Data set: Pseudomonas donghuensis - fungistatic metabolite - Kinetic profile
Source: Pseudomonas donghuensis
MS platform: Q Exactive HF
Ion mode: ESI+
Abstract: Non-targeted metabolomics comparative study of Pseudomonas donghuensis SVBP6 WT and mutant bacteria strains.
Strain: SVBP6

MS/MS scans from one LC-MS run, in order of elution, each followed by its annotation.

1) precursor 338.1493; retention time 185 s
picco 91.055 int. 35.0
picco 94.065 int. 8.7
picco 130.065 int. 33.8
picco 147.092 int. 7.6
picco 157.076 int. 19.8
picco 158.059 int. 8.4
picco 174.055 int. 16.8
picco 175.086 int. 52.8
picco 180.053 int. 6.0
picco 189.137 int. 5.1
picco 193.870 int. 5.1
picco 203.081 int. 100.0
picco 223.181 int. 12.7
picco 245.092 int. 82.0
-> C19H20N3O3+; most likely C19H19N3O3 as [M+H]+. No structure assigned. Confidence 0.93.
Peak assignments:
245.092: C13H13N2O3+
203.081: C11H11N2O2+
175.086: C10H11N2O+
174.055: C10H8NO2+
158.059: C10H8NO+
157.076: C10H9N2+
147.092: C9H11N2+
130.065: C9H8N+
94.065: C6H8N+
91.055: C7H7+

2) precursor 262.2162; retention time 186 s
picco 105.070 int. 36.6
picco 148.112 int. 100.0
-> The ion is C17H28NO+. Class: Benzene and substituted derivatives. Confidence 1.00.
Peak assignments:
148.112: C10H14N+
105.070: C8H9+

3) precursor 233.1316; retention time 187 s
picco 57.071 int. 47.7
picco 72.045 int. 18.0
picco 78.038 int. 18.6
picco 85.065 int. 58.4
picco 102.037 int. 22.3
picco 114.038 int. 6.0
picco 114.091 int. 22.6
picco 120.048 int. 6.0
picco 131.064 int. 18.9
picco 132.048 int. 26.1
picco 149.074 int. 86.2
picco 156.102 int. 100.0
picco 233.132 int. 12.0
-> The ion is C10H21N2O2S+. Class: Carboxylic acids and derivatives. Confidence 1.00.
Peak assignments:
233.132: precursor
156.102: C8H14NO2+
149.074: C5H13N2OS+
132.048: C5H10NOS+
131.064: C5H11N2S+
120.048: C4H10NOS+
114.091: C6H12NO+
114.038: C5H8NS+
102.037: C4H8NS+
85.065: C5H9O+
78.038: C2H8NS+
72.045: C3H6NO+
57.071: C4H9+
